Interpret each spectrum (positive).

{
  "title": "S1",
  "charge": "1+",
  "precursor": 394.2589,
  "peaks": [[81.0696,3.3,"C6H9+"],[84.0808,2.2,"C5H10N+"],[94.0646,1.8,"C6H8N+"],[107.0742,1.8],[112.1123,2.4,"C7H14N+"],[116.0713,2.2,"C5H10NO2+"],[138.0918,4.3,"C8H12NO+"],[139.1005,2.9],[151.0991,8.1,"C9H13NO+•"],[152.1068,9.4,"C9H14NO+"],[173.0365,1.6],[217.0865,1.4],[264.1591,2.1,"C15H22NO3+"],[278.1747,13.3,"C16H24NO3+"],[302.8143,1.9],[371.7549,2.3],[376.2450,3.9],[394.2592,100.0,"C22H36NO5+ (precursor)"]]
}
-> Ion formula C22H36NO5+; adduct and structure open. Estimated probability 0.99. Retention time: 435 s. Energy setting: 32.

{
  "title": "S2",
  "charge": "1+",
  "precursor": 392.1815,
  "peaks": [[70.0649,7.1,"C4H8N+"],[116.0708,63.1,"C5H10NO2+"],[120.0810,100.0,"C8H10N+"],[149.0229,20.7,"C8H5O3+"],[150.0267,3.1],[231.1117,3.9],[263.1380,34.9],[277.1174,24.1]]
}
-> Likely formula C19H25N3O6 ([M+H]+, ion C19H26N3O6+). Likely class: Carboxylic acids and derivatives. Estimated probability 1.00. Retention time: 435 s. Energy setting: 32.
Possible structures for C19H25N3O6 [M+H]+ (probability): 20% NC(CCC(=O)NC(Cc1ccccc1)C(=O)N1CCCC1C(=O)O)C(=O)O (in silico); 80% none of these

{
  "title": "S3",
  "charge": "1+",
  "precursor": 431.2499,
  "peaks": [[84.0817,9.5,"C5H10N+"],[86.0965,100.0,"C5H12N+"],[110.0720,43.6,"C5H8N3+"],[130.0646,11.3,"C9H8N+"],[131.1172,8.6,"C6H15N2O+"],[132.1022,15.4,"C6H14NO2+"],[159.0773,29.9,"C6H11N2O3+"],[183.1161,9.3,"C14H15+"],[184.9120,8.4],[187.0725,25.1,"C7H11N2O4+"],[225.0998,9.7],[229.1175,49.5],[272.1612,11.7,"C12H22N3O4+"],[283.1305,8.8],[300.1552,35.8,"C13H22N3O5+"],[318.1710,18.5,"C18H24NO4+"],[392.2154,9.0],[431.2472,23.9,"C19H35N4O7+ (precursor)"]]
}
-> Likely formula C19H34N4O7 ([M+H]+, ion C19H35N4O7+). Estimated probability 0.97. Retention time: 436 s. Energy setting: 32.

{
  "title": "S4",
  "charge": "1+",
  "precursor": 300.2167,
  "peaks": [[84.0812,12.1,"C5H10N+"],[87.0437,13.8,"C4H7O2+"],[91.0550,9.3,"C7H7+"],[141.0914,100.0,"C8H13O2+"],[211.1336,73.8,"C12H19O3+ (loss of C4H11NO)"],[282.0524,24.5],[283.0533,11.9],[284.0346,11.6],[300.2173,92.8,"C16H30NO4+ (precursor)"]]
}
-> Ion formula C16H30NO4+; adduct and structure open. Estimated probability 0.94. Retention time: 437 s. Energy setting: 32.

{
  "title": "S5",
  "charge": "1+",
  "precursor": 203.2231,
  "peaks": [[58.0654,3.4,"C3H8N+"],[72.0808,2.8,"C4H10N+"],[84.0808,6.3,"C5H10N+"],[84.9597,5.2],[112.1122,66.3],[129.1388,100.0,"C7H17N2+ (*CCCCNCCCN)"],[170.9918,2.4],[188.9996,7.5],[203.2230,22.2,"C10H27N4+ (precursor)"]]
}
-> Level 2: Spermine | C10H26N4 | [M+H]+ | NCCCNCCCCNCCCN. Belongs to Organic nitrogen compounds / Organonitrogen compounds. Retention time: 438 s. Energy setting: 32.

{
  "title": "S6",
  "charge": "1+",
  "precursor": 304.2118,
  "peaks": [[55.0542,3.1],[58.0651,3.5,"C3H8N+"],[60.0808,10.1,"C3H10N+"],[84.0807,8.0,"C5H10N+"],[85.0285,84.2,"C4H5O2+"],[97.1011,3.0],[103.0388,4.5,"C4H7O3+"],[112.1120,6.0,"C7H14N+"],[125.0959,7.4,"C8H13O+"],[144.1018,4.0,"C7H14NO2+"],[145.0490,11.3,"C6H9O4+"],[218.8686,9.6],[220.8844,7.0],[227.1281,6.3,"C12H19O4+ (loss of C3H11NO)"],[245.1372,5.1],[304.2122,100.0,"C15H30NO5+ (precursor)"]]
}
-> Fragments are those of a acylcarnitine. Mass fits CAR 8:0;O, C15H29NO5, as [M+H]+. Only the carbons, unsaturation and extra oxygens of the chain are known. Retention time: 439 s. Energy setting: 32.

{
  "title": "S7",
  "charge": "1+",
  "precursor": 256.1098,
  "peaks": [[84.9599,6.5],[139.0298,4.9],[166.0427,9.6,"C9H9ClN+ (loss of C4H10O2)"],[167.0506,8.6],[168.9243,4.9],[183.9128,4.1],[184.0526,7.6,"C9H11ClNO+ (loss of C4H8O)"],[185.9248,4.9],[196.9208,21.6],[203.9377,5.4],[214.9317,6.2],[224.9190,4.8],[228.0215,4.0],[228.0918,4.8],[238.0996,100.0,"C13H17ClNO+ (loss of H2O)"],[241.9495,10.7],[242.9288,16.7],[256.1107,10.1,"C13H19ClNO2+ (precursor)"]]
}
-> Ion formula C13H19ClNO2+; adduct and structure open. This ion alone may not settle the call. Estimated probability 0.92. Retention time: 439 s. Energy setting: 32.

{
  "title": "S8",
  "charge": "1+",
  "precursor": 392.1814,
  "peaks": [[70.0653,7.4,"C4H8N+"],[116.0708,63.0,"C5H10NO2+"],[120.0810,100.0,"C8H10N+"],[149.0230,10.3,"C8H5O3+"],[231.1126,2.4],[263.1391,34.6,"C14H19N2O3+"],[277.1184,23.2,"C14H17N2O4+"]]
}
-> Likely formula C19H25N3O6 ([M+H]+, ion C19H26N3O6+). Likely class: Carboxylic acids and derivatives. Estimated probability 1.00. Retention time: 439 s. Energy setting: 32.
Possible structures for C19H25N3O6 [M+H]+ (probability): 20% NC(CCC(=O)NC(Cc1ccccc1)C(=O)N1CCCC1C(=O)O)C(=O)O (in silico); 80% none of these

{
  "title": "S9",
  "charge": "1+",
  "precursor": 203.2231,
  "peaks": [[58.0653,2.8,"C3H8N+"],[72.0808,2.3,"C4H10N+"],[84.0807,6.1,"C5H10N+"],[84.9597,4.4],[112.1122,66.7],[129.1389,100.0,"C7H17N2+ (*CCCCNCCCN)"],[136.0620,4.4],[188.9990,4.5],[203.2231,21.9,"C10H27N4+ (precursor)"]]
}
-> Level 2: Spermine | C10H26N4 | [M+H]+ | NCCCNCCCCNCCCN Isomers are not excluded. Class: Organonitrogen compounds. Retention time: 442 s. Energy setting: 32.

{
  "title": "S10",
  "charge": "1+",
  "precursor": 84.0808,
  "peaks": [[55.0543,2.7,"C4H7+ (loss of CH3N)"],[56.0498,37.3,"C3H6N+ (loss of C2H4)"],[56.9650,8.2],[67.0544,1.4],[69.0575,1.4],[71.9520,25.2],[84.0809,100.0,"C5H10N+ (precursor)"]]
}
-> Ion formula C5H10N+; adduct and structure open. Estimated probability 1.00. Retention time: 442 s. Energy setting: 32.
Possible structures (probability): 9% Prolinol, OCC1CCCN1 as [M+H-H2O]+; 9% piperidin-3-ol, OC1CCCNC1 as [M+H-H2O]+; 5% Tetrahydropyridine, C1=CNCCC1 as [M+H]+; 77% none of these

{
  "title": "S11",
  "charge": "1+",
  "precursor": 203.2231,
  "peaks": [[58.0655,2.6,"C3H8N+"],[72.0810,2.4,"C4H10N+"],[84.0810,6.1,"C5H10N+"],[84.9599,4.9],[112.1121,67.8],[129.1388,100.0,"C7H17N2+ (*CCCCNCCCN)"],[170.9901,2.4],[188.9988,5.7],[203.2228,22.0,"C10H27N4+ (precursor)"]]
}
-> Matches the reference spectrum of Spermine. Formula C10H26N4, ion [M+H]+, structure C(CCNCCCN)CNCCCN. Regioisomers cannot be ruled out by MS2. Belongs to Organonitrogen compounds. Retention time: 446 s. Energy setting: 32.

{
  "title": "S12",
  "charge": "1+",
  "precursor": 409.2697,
  "peaks": [[84.0808,6.8,"C5H10N+"],[130.0855,3.2,"C6H12NO2+"],[218.8635,3.0],[262.1834,6.7],[263.1657,9.3],[264.1623,6.3],[364.2484,25.9,"C21H34NO4+ (loss of CH3NO)"],[409.2710,100.0,"C22H37N2O5+ (precursor)"]]
}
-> Ion formula C22H37N2O5+; adduct and structure open. Estimated probability 0.95. Retention time: 448 s. Energy setting: 32.

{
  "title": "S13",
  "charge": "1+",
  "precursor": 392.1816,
  "peaks": [[70.0655,7.1,"C4H8N+"],[84.0447,2.3],[116.0706,65.9,"C5H10NO2+"],[120.0809,100.0,"C8H10N+"],[149.0234,12.7,"C8H5O3+"],[150.0258,2.1],[231.1136,3.2],[263.1390,33.1,"C14H19N2O3+"],[277.1185,25.3,"C14H17N2O4+"]]
}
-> Likely formula C19H25N3O6 ([M+H]+, ion C19H26N3O6+). Likely class: Carboxylic acids and derivatives. Estimated probability 1.00. Retention time: 449 s. Energy setting: 32.
Possible structures for C19H25N3O6 [M+H]+ (probability): 20% NC(CCC(=O)NC(Cc1ccccc1)C(=O)N1CCCC1C(=O)O)C(=O)O (in silico); 80% none of these

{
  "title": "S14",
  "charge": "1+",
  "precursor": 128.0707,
  "peaks": [[51.9402,5.3],[55.0545,7.9,"C4H7+ (loss of C2H3NO2)"],[57.0449,8.1],[70.0654,3.3],[72.0444,2.8],[82.0652,100.0,"C5H8N+ (loss of CH2O2)"],[83.0854,6.7],[84.0807,7.4,"C5H10N+ (loss of CO2)"],[86.0600,8.7,"C4H8NO+ (loss of C2H2O)"],[96.9376,8.8],[97.0039,4.5],[100.0760,19.0,"C5H10NO+ (loss of CO)"],[110.0596,4.8,"C6H8NO+ (loss of H2O)"],[112.1120,6.4],[113.0188,21.1],[114.9486,4.3],[115.0146,96.4],[128.0693,77.5,"C6H10NO2+ (precursor)"]]
}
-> Ion formula C6H10NO2+; adduct and structure open. Likely class: Carboxylic acids and derivatives. Estimated probability 0.99. Retention time: 450 s. Energy setting: 32.
Possible structures (probability): 12% 2,3,4,5-tetrahydropyridine-2-carboxylic acid, O=C(O)C1CCCC=N1 as [M+H]+; 6% O=C(O)C1CCC(O)CN1 as [M+H-H2O]+; 4% Allysine, NC(CCCC=O)C(=O)O as [M+H-H2O]+; 78% none of these

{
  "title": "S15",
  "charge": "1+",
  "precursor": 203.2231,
  "peaks": [[58.0656,2.6,"C3H8N+"],[72.0809,2.2,"C4H10N+"],[84.0807,5.5,"C5H10N+"],[84.9601,4.7],[112.1122,72.0],[129.1387,100.0,"C7H17N2+ (*CCCCNCCCN)"],[170.9902,2.1],[188.9984,6.5],[203.2229,22.4,"C10H27N4+ (precursor)"]]
}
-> C10H26N4, seen as [M+H]+. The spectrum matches Spermine, NCCCNCCCCNCCCN (MSI level 2). Class: Organic nitrogen compounds > Organonitrogen compounds. Retention time: 450 s. Energy setting: 32.

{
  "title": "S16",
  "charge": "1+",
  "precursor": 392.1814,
  "peaks": [[70.0655,5.8,"C4H8N+"],[84.0447,2.2],[116.0708,60.8,"C5H10NO2+"],[120.0608,3.6],[120.0809,100.0,"C8H10N+"],[149.0238,22.3,"C8H5O3+"],[150.0281,2.1],[231.1115,3.9],[263.1389,29.3,"C14H19N2O3+"],[277.1181,25.3,"C14H17N2O4+"],[302.8078,3.4]]
}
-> Likely formula C19H25N3O6 ([M+H]+, ion C19H26N3O6+). Likely class: Carboxylic acids and derivatives. Estimated probability 1.00. Retention time: 452 s. Energy setting: 32.
Possible structures for C19H25N3O6 [M+H]+ (probability): 20% NC(CCC(=O)NC(Cc1ccccc1)C(=O)N1CCCC1C(=O)O)C(=O)O (in silico); 80% none of these

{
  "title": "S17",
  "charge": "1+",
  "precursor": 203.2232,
  "peaks": [[58.0654,3.6,"C3H8N+"],[72.0812,2.6,"C4H10N+"],[84.0807,6.5,"C5H10N+"],[84.9599,4.6],[112.1122,69.3],[129.1388,100.0,"C7H17N2+ (*CCCCNCCCN)"],[189.0001,4.6],[203.2231,21.0,"C10H27N4+ (precursor)"]]
}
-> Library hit: Spermine; C10H26N4; [M+H]+; NCCCNCCCCNCCCN. Class: Organic nitrogen compounds / Organonitrogen compounds. Retention time: 454 s. Energy setting: 32.

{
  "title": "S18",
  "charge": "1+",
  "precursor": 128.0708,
  "peaks": [[51.9398,4.5],[55.0543,6.7,"C4H7+ (loss of C2H3NO2)"],[57.0447,7.4],[70.0648,3.8],[82.0652,100.0,"C5H8N+ (loss of CH2O2)"],[83.0851,8.2],[84.0803,4.8,"C5H10N+ (loss of CO2)"],[86.0599,5.0,"C4H8NO+ (loss of C2H2O)"],[96.9368,6.4],[97.0031,3.8],[100.0758,20.4,"C5H10NO+ (loss of CO)"],[110.0603,3.4],[112.1119,5.1],[113.0186,16.6],[114.9475,3.9],[115.0146,83.0],[128.0697,81.7,"C6H10NO2+ (precursor)"]]
}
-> Ion formula C6H10NO2+; adduct and structure open. Likely class: Carboxylic acids and derivatives. Estimated probability 0.99. Retention time: 454 s. Energy setting: 32.
Possible structures (probability): 12% 2,3,4,5-tetrahydropyridine-2-carboxylic acid, O=C(O)C1CCCC=N1 as [M+H]+; 6% O=C(O)C1CCC(O)CN1 as [M+H-H2O]+; 4% Allysine, NC(CCCC=O)C(=O)O as [M+H-H2O]+; 78% none of these

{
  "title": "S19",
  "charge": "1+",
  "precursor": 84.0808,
  "peaks": [[53.0026,0.9],[55.0546,3.4,"C4H7+ (loss of CH3N)"],[56.0499,37.2,"C3H6N+ (loss of C2H4)"],[56.9651,8.3],[67.0544,1.8,"C5H7+ (loss of NH3)"],[69.0578,1.3],[71.9520,24.3],[84.0809,100.0,"C5H10N+ (precursor)"]]
}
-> Ion formula C5H10N+; adduct and structure open. Possibly formed in the source. Estimated probability 1.00. Retention time: 456 s. Energy setting: 32.

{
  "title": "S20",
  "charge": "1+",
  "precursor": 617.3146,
  "peaks": [[72.0810,16.6,"C4H10N+"],[84.0444,24.1,"C4H6NO+"],[84.0807,17.1,"C5H10N+"],[86.0965,100.0,"C5H12N+"],[102.0556,16.9,"C4H8NO2+"],[110.0715,53.3,"C5H8N3+"],[112.1122,12.7,"C7H14N+"],[120.0804,17.8,"C8H10N+"],[129.1025,14.9,"C6H13N2O+"],[129.1388,10.8,"C7H17N2+"],[181.0608,13.4,"C8H9N2O3+"],[198.0878,11.3,"C8H12N3O3+"],[226.0807,20.3],[227.0668,13.4,"C9H11N2O5+"],[244.0904,17.1],[356.1070,11.0],[373.1342,28.3],[486.2187,10.7,"C20H32N5O9+"]]
}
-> Likely formula C26H44N6O11 ([M+H]+, ion C26H45N6O11+). Estimated probability 0.97. Retention time: 457 s. Energy setting: 32.

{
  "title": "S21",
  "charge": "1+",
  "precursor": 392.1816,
  "peaks": [[57.0710,5.6],[70.0655,9.1,"C4H8N+"],[116.0706,62.2,"C5H10NO2+"],[120.0810,100.0,"C8H10N+"],[133.0714,4.9],[136.0773,14.4],[149.0234,40.2,"C8H5O3+"],[150.0278,8.6],[211.1084,14.4,"C10H15N2O3+"],[263.1399,30.7,"C14H19N2O3+"],[277.1198,18.5],[287.9115,5.3],[392.1859,11.3,"C19H26N3O6+ (precursor)"]]
}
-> Likely formula C19H25N3O6 ([M+H]+, ion C19H26N3O6+). Likely class: Carboxylic acids and derivatives. Estimated probability 0.98. Retention time: 457 s. Energy setting: 32.
Possible structures for C19H25N3O6 [M+H]+ (probability): 20% NC(CCC(=O)NC(Cc1ccccc1)C(=O)N1CCCC1C(=O)O)C(=O)O (in silico); 80% none of these

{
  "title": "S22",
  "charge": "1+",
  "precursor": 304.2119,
  "peaks": [[60.0811,8.1,"C3H10N+"],[83.0856,2.6],[85.0285,81.4,"C4H5O2+"],[97.1014,3.4,"C7H13+"],[103.0390,4.0,"C4H7O3+"],[125.0962,6.5,"C8H13O+"],[143.1070,2.1],[144.1019,4.0,"C7H14NO2+"],[145.0496,12.7,"C6H9O4+"],[227.1283,5.5,"C12H19O4+ (loss of C3H11NO)"],[245.1386,5.6,"C12H21O5+ (loss of C3H9N)"],[304.2119,100.0,"C15H30NO5+ (precursor)"]]
}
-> acylcarnitine; CAR 8:0;O; C15H29NO5; [M+H]+. Retention time: 457 s. Energy setting: 32.

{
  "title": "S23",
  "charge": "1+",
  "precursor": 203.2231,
  "peaks": [[58.0655,3.7,"C3H8N+"],[72.0810,2.9,"C4H10N+"],[83.0861,4.0],[84.0809,6.0,"C5H10N+"],[84.9599,4.8],[111.0806,2.7],[112.1122,67.3],[129.1388,100.0,"C7H17N2+ (*CCCCNCCCN)"],[139.0755,2.2],[188.9992,6.6],[189.1124,2.8],[203.2231,23.6,"C10H27N4+ (precursor)"]]
}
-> [M+H]+, C10H26N4, NCCCNCCCCNCCCN, Spermine [level 2]. Class: Organonitrogen compounds. Retention time: 458 s. Energy setting: 32.

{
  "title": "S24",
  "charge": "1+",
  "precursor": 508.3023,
  "peaks": [[69.0700,3.4],[81.0701,4.0,"C6H9+"],[91.0544,2.8],[93.0702,3.4],[95.0858,3.3],[105.0700,3.8,"C8H9+"],[107.0855,3.7],[110.0714,32.4,"C5H8N3+"],[119.0858,4.2,"C9H11+"],[136.0873,6.8,"C7H10N3+"],[147.1164,2.9],[156.0771,28.6,"C6H10N3O2+"],[182.0928,3.9,"C8H12N3O2+"],[426.2718,3.4],[444.2856,22.6,"C25H38N3O4+ (loss of CH2O2 + H2O)"],[472.2799,3.3],[490.2914,92.6,"C26H40N3O6+ (loss of H2O)"],[508.3021,100.0,"C26H42N3O7+ (precursor)"]]
}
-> Likely formula C26H41N3O7 ([M+H]+, ion C26H42N3O7+). Estimated probability 0.80. Retention time: 460 s. Energy setting: 32.

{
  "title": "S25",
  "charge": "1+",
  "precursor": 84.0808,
  "peaks": [[53.0026,1.6],[55.0547,3.3,"C4H7+ (loss of CH3N)"],[56.0498,34.5,"C3H6N+ (loss of C2H4)"],[56.9651,7.3],[67.0544,1.9,"C5H7+ (loss of NH3)"],[69.0577,1.2],[71.9520,23.7],[82.0656,0.7],[84.0809,100.0,"C5H10N+ (precursor)"]]
}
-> Ion formula C5H10N+; adduct and structure open. Estimated probability 1.00. Retention time: 461 s. Energy setting: 32.
Possible structures (probability): 19% Prolinol, OCC1CCCN1 as [M+H-H2O]+; 10% piperidin-3-ol, OC1CCCNC1 as [M+H-H2O]+; 5% Tetrahydropyridine, C1=CNCCC1 as [M+H]+; 66% none of these

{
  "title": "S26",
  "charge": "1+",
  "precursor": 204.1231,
  "peaks": [[86.0965,97.4,"C5H12N+"],[102.0550,3.2],[112.1121,2.2],[113.1156,3.1],[129.1379,2.8],[130.1422,4.7],[132.1019,14.8,"C6H14NO2+ (loss of C3H4O2)"],[158.1177,100.0,"C8H16NO2+ (loss of CH2O2)"],[190.9961,2.1],[204.1247,2.7,"C9H18NO4+ (precursor)"]]
}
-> Ion formula C9H18NO4+; adduct and structure open. Likely class: Carboxylic acids and derivatives. Estimated probability 1.00. Retention time: 462 s. Energy setting: 32.

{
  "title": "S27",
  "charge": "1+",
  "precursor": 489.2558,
  "peaks": [[84.0449,7.0,"C4H6NO+"],[86.0965,74.1,"C5H12N+"],[88.0401,4.7,"C3H6NO2+"],[102.0551,8.8,"C4H8NO2+"],[132.1021,3.4],[172.0606,3.7],[181.0611,18.2,"C8H9N2O3+"],[199.0718,8.1,"C8H11N2O4+"],[201.1265,3.0],[217.0820,49.4,"C8H13N2O5+"],[217.1265,4.0],[245.0770,100.0,"C9H13N2O6+"],[245.1339,5.8],[245.1852,34.3],[330.1659,4.4,"C14H24N3O6+"],[358.1591,15.1]]
}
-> Likely formula C21H36N4O9 ([M+H]+, ion C21H37N4O9+). Likely class: Polypeptides. Estimated probability 1.00. Retention time: 465 s. Energy setting: 32.

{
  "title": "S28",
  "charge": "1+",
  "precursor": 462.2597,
  "peaks": [[71.0856,0.8],[83.0603,2.9,"C4H7N2+"],[93.0446,1.3],[95.0603,5.0,"C5H7N2+"],[110.0715,40.4,"C5H8N3+"],[111.0546,0.8],[112.0873,3.1,"C5H10N3+"],[119.0862,0.9],[131.0856,1.1],[147.0807,0.9],[156.0770,11.9,"C6H10N3O2+"],[398.2404,2.1],[401.2445,1.1],[416.2543,25.4,"C23H34N3O4+ (loss of CH2O2)"],[417.2394,1.2],[418.2682,2.6],[444.2543,2.1],[462.2601,100.0,"C24H36N3O6+ (precursor)"]]
}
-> Likely formula C24H35N3O6 ([M+H]+, ion C24H36N3O6+). Likely class: Carboxylic acids and derivatives. Estimated probability 0.81. Retention time: 467 s. Energy setting: 32.

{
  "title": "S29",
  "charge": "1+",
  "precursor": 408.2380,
  "peaks": [[166.0859,9.8,"C9H12NO2+"],[213.9614,4.2],[292.1539,27.5,"C16H22NO4+"],[390.2260,7.2],[408.2394,100.0,"C22H34NO6+ (precursor)"]]
}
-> Ion formula C22H34NO6+; adduct and structure open. Estimated probability 0.95. Retention time: 471 s. Energy setting: 32.
Possible structures for C22H33NO6 [M+H]+ (probability): 9% CCC(CC)OC(=O)C(N)Cc1ccc(C(C)(C)C(=O)O)c(C(C)(C)C(=O)O)c1; 6% CCC1(COc2cc(C3CN(C(=O)CO)CC3(C)C(C)O)ccc2OC)COC1; 6% CC(=O)OC(CNC(C)(C)C)c1cc(OC(=O)C(C)C)cc(OC(=O)C(C)C)c1 (in silico); 5% CCN1CC2(C)C=CC(O)C34C5CC6C(OC)CC(O)(C5C6O)C(O)(C(O)C23)C14; 74% none of these

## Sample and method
Organism: Homo sapiens
Instrument: Thermo Q Exactive HF-X Orbitrap
Study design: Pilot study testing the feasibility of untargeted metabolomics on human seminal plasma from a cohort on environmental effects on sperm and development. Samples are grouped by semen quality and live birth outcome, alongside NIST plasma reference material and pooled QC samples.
Birth outcome: Not-live birth
Material: seminal plasma
Clinical group: low semen quality
This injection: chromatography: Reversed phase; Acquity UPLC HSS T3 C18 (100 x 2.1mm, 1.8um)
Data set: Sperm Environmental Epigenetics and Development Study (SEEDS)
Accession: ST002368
